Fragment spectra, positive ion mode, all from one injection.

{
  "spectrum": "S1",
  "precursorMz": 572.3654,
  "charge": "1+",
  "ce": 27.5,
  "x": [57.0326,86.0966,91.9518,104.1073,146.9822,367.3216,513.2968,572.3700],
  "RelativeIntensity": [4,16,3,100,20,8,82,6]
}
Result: Likely formula C28H56NO7P ([M+Na]+, ion C28H56NNaO7P+). Likely class: Glycerophospholipids. Confidence 0.98. Retention time: 250 s.
Peaks: 572.3700 = C28H56NNaO7P+ (precursor); 513.2968 = C25H47NaO7P+; 146.9822 = C2H5NaO4P+; 104.1073 = C5H14NO+; 86.0966 = C5H12N+; 57.0326 = C3H5O+

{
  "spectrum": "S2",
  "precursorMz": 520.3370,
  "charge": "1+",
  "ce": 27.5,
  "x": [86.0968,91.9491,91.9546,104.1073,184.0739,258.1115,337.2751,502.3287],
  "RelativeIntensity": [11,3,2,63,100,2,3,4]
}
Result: Fragments are those of a lysophosphatidylcholine. Mass fits LPC 18:2, C26H50NO7P, as [M+H]+. Retention time: 252 s.
Peaks: 502.3287 = C26H49NO6P+; 184.0739 = C5H15NO4P+; 104.1073 = C5H14NO+; 86.0968 = C5H12N+

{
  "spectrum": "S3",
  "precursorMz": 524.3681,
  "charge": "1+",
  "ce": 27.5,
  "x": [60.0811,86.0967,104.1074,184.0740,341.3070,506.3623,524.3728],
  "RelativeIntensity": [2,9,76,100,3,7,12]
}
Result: LPC 18:0, C26H54NO7P, [M+H]+; lysophosphatidylcholine by its class-specific fragments. Retention time: 254 s.
Peaks: 524.3728 = C26H55NO7P+ (precursor); 506.3623 = C26H53NO6P+; 184.0740 = C5H15NO4P+; 104.1074 = C5H14NO+; 86.0967 = C5H12N+

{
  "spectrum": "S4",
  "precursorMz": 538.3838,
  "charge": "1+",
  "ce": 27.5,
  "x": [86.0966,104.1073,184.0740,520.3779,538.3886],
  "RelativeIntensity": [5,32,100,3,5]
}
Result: Fragments are those of a lysophosphatidylcholine. Mass fits LPC 19:0, C27H56NO7P, as [M+H]+. Retention time: 256 s.
Peaks: 538.3886 = C27H57NO7P+ (precursor); 184.0740 = C5H15NO4P+; 104.1073 = C5H14NO+; 86.0966 = C5H12N+

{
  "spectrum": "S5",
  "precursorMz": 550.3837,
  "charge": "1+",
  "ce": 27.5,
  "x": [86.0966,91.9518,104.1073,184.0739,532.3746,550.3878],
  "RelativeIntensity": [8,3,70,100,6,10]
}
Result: Level 3: LPC 20:1 | C28H56NO7P | [M+H]+. Retention time: 258 s.
Peaks: 550.3878 = C28H57NO7P+ (precursor); 532.3746 = C28H55NO6P+; 184.0739 = C5H15NO4P+; 104.1073 = C5H14NO+; 86.0966 = C5H12N+

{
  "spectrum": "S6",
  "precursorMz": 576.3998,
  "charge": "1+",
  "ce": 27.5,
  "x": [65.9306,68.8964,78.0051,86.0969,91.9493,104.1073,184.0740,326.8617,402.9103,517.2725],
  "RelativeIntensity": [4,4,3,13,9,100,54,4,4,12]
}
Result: Lipid: LPC 22:2 (C30H58NO7P, [M+H]+). Retention time: 260 s.
Peaks: 184.0740 = C5H15NO4P+; 104.1073 = C5H14NO+; 86.0969 = C5H12N+

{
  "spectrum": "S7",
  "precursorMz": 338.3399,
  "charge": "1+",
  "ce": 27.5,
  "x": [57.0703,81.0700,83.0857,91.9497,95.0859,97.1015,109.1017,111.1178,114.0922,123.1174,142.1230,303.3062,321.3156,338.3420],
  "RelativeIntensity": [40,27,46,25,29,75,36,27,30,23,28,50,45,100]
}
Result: [M+H]+ of FA 22:1 amide, C22H43NO. Confidence 0.92. Retention time: 263 s.
Peaks: 338.3420 = C22H44NO+ (precursor); 321.3156 = C22H41O+; 303.3062 = C22H39+; 142.1230 = C8H16NO+; 123.1174 = C9H15+; 114.0922 = C6H12NO+; 111.1178 = C8H15+; 109.1017 = C8H13+; 97.1015 = C7H13+; 95.0859 = C7H11+; 83.0857 = C6H11+; 81.0700 = C6H9+; 57.0703 = C4H9+

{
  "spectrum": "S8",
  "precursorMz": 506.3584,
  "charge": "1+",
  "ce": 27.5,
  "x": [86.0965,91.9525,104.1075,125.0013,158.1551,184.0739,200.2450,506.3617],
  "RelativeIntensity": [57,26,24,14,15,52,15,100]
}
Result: Composition C26H53NO6P+; not identified further. Likely class: Glycerophospholipids. Confidence 1.00. Retention time: 265 s.
Peaks: 506.3617 = C26H53NO6P+ (precursor); 184.0739 = C5H15NO4P+; 158.1551 = C9H20NO+; 125.0013 = C2H6O4P+; 104.1075 = C5H14NO+; 86.0965 = C5H12N+

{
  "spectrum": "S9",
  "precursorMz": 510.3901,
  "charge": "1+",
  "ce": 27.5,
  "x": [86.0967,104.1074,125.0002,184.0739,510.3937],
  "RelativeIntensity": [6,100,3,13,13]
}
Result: LPC O-18:0, C26H56NO6P, [M+H]+ (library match). Class: ether lysophosphatidylcholine. Retention time: 268 s.
Peaks: 510.3937 = C26H57NO6P+ (precursor); 184.0739 = C5H15NO4P+; 125.0002 = C2H6O4P+; 104.1074 = C5H14NO+; 86.0967 = C5H12N+

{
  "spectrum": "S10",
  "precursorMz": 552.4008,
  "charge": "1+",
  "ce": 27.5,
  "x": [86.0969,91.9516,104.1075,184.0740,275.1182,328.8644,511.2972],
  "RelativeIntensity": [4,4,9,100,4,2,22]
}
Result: Level 3: LPC 20:0 | C28H58NO7P | [M+H]+. Branching and the place of the chain on the backbone are not determined. Retention time: 268 s.
Peaks: 184.0740 = C5H15NO4P+; 104.1075 = C5H14NO+

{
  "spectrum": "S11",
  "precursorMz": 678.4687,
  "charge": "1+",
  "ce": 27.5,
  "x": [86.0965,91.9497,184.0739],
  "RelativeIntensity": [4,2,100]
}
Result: Composition C35H69NO9P+; not identified further. Likely class: Glycerophospholipids. Confidence 0.97. Retention time: 270 s.
Peaks: 184.0739 = C5H15NO4P+

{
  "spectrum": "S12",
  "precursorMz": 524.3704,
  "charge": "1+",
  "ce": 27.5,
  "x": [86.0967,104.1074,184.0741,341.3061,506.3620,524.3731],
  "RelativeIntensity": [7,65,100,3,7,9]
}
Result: [M+H]+ of LPC 18:0, C26H54NO7P (rule-based lipid annotation). Retention time: 276 s.
Peaks: 524.3731 = C26H55NO7P+ (precursor); 506.3620 = C26H53NO6P+; 184.0741 = C5H15NO4P+; 104.1074 = C5H14NO+; 86.0967 = C5H12N+

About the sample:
Source: Mus musculus
Acquired on: Thermo Q Exactive Orbitrap
Sample: treatment: dimethyl fumarate; material: blood plasma; medium: control diet; sample source: Plasma; diet: ctrl; chromatography: Reversed phase; Thermo Acclaim C30 (150 x 2.1mm,3um)
Study: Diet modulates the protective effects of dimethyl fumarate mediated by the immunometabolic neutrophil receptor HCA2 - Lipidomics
